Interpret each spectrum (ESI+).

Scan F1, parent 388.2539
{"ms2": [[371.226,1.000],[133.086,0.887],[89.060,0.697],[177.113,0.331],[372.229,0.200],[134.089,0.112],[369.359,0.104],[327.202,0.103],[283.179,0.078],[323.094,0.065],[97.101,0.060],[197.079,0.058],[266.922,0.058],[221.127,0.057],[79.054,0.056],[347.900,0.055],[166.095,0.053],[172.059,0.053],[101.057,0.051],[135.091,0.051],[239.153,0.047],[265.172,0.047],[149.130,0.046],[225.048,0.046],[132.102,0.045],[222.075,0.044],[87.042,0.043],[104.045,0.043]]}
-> The ion is C16H38NO9+. Likely class: Organooxygen compounds. Confidence 0.99. It comes off at 0.6 min.
Fragment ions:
371.226 C16H35O9+ loss of NH3
327.202 C14H31O8+ loss of C2H7NO
177.113 C11H15NO+•
133.086 C6H13O3+
97.101 C7H13+
89.060 C4H9O2+
79.054 C6H7+

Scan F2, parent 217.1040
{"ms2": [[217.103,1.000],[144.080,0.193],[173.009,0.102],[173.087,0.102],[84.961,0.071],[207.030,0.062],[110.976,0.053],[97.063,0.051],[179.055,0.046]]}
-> Unassigned. It comes off at 0.7 min.

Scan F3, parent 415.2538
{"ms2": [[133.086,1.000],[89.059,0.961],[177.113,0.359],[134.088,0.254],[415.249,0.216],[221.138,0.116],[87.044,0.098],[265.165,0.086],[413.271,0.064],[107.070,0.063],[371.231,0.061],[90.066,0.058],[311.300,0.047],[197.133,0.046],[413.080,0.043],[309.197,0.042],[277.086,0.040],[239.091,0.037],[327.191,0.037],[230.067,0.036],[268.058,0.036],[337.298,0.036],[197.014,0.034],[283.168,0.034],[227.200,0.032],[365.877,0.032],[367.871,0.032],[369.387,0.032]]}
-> C18H38O10, [M+H]+: Nonaethylene glycol or an isomer (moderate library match). OCCOCCOCCOCCOCCOCCOCCOCCOCCO. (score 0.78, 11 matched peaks). It comes off at 0.8 min.
Fragment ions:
415.249 C18H39O10+ precursor
265.165 C12H25O6+
221.138 C10H21O5+
177.113 C8H17O4+
133.086 C6H13O3+
107.070 C4H11O3+
89.059 C4H9O2+
87.044 C4H7O2+

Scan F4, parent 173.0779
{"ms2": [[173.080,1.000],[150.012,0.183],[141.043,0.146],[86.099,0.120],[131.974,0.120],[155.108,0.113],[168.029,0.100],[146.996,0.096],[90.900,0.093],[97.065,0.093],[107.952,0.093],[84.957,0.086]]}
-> No annotation. It comes off at 0.8 min.

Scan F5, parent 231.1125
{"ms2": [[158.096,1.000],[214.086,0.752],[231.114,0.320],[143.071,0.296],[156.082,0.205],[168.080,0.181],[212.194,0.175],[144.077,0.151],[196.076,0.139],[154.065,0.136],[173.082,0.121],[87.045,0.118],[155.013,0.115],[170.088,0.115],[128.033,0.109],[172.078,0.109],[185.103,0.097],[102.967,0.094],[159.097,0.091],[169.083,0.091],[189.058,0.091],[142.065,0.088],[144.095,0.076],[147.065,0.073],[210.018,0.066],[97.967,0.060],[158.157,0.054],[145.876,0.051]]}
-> C13H15N2O2+; most likely C13H14N2O2 as [M+H]+. No structure assigned. Confidence 0.92. It comes off at 0.8 min.
Fragment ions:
231.114 C13H15N2O2+ precursor
214.086 C13H12NO2+ loss of NH3
196.076 C13H10NO+ loss of H2O + NH3
173.082 C11H11NO+•
168.080 C12H10N+ loss of CH5NO2
158.096 C11H12N+ loss of C2H3NO2
154.065 C11H8N+ loss of C2H7NO2
142.065 C10H8N+ loss of C3H7NO2

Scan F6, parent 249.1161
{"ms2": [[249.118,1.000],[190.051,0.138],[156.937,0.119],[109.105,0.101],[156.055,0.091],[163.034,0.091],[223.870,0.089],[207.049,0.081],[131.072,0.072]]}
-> No annotation. It comes off at 1.1 min.

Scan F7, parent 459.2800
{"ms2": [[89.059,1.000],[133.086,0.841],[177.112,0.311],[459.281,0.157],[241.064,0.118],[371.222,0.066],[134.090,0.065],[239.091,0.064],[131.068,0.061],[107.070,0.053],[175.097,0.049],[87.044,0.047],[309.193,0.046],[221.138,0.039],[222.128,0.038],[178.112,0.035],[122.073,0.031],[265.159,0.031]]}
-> Formula C20H42O11, ion [M+H]+. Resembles decaethylene glycol (OCCOCCOCCOCCOCCOCCOCCOCCOCCOCCO) but not peak for peak; possibly an isomer. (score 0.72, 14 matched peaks). It comes off at 1.1 min.
Fragment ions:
459.281 C20H43O11+ precursor
221.138 C10H21O5+
177.112 C8H17O4+
175.097 C8H15O4+
133.086 C6H13O3+
107.070 C4H11O3+
89.059 C4H9O2+
87.044 C4H7O2+

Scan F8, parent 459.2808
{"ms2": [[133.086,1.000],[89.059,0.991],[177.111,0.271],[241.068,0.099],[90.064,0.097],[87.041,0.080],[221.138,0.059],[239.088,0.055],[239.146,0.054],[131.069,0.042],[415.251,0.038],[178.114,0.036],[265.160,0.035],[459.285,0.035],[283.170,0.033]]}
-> Formula C20H42O11, ion [M+H]+. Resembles decaethylene glycol (OCCOCCOCCOCCOCCOCCOCCOCCOCCOCCO) but not peak for peak; possibly an isomer. It comes off at 1.2 min.
Fragment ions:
415.251 C18H39O10+ loss of C2H4O
221.138 C10H21O5+
177.111 C8H17O4+
133.086 C6H13O3+
89.059 C4H9O2+

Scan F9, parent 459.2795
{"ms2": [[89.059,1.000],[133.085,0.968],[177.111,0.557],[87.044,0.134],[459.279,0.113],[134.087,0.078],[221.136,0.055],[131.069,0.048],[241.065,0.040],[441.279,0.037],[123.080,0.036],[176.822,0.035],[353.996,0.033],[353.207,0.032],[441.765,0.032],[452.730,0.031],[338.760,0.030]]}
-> Formula C20H42O11, ion [M+H]+. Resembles decaethylene glycol (C(COCCOCCOCCOCCO)OCCOCCOCCOCCOCCO) but not peak for peak; possibly an isomer. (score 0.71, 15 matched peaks). It comes off at 1.2 min.
Fragment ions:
459.279 C20H43O11+ precursor
221.136 C10H21O5+
177.111 C8H17O4+
133.085 C6H13O3+
131.069 C6H11O3+
89.059 C4H9O2+
87.044 C4H7O2+

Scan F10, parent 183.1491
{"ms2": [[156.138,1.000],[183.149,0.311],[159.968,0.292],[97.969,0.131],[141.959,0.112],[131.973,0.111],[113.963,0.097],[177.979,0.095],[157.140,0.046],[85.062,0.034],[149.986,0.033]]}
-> C10H19N2O+; most likely C10H18N2O as [M+H]+. No structure assigned. Confidence 0.92. It comes off at 1.4 min.
Fragment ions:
183.149 C10H19N2O+ precursor
156.138 C9H18NO+ loss of HCN

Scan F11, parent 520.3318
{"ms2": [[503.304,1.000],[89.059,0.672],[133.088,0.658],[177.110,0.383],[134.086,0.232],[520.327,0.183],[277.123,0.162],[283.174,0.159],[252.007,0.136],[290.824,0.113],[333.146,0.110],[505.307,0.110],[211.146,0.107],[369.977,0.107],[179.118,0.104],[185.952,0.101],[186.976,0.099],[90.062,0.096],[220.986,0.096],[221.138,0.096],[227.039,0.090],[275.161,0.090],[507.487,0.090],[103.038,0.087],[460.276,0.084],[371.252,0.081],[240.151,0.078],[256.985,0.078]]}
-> The ion is C22H50NO12+. Likely class: Organooxygen compounds. Confidence 0.94. It comes off at 1.5 min.
Fragment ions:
520.327 C22H50NO12+ precursor
503.304 C22H47O12+ loss of NH3
460.276 C19H42NO11+ loss of C3H8O
283.174 C12H27O7+
227.039 C6H11O9+
221.138 C10H21O5+
103.038 C4H7O3+
89.059 C4H9O2+

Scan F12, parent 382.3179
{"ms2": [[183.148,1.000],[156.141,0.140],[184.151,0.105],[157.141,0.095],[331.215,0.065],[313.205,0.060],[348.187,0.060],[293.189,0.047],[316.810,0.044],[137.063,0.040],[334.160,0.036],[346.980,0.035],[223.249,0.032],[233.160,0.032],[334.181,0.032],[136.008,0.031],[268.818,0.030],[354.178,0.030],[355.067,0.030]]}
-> Unknown. It comes off at 1.6 min.

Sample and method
Sample origin: Homo sapiens
Instrument: maXis
Study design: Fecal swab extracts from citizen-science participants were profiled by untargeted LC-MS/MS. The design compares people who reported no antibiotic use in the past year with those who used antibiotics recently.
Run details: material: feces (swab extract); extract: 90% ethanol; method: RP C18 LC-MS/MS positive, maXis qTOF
Dataset: AMG 500 antibiotics 09222016
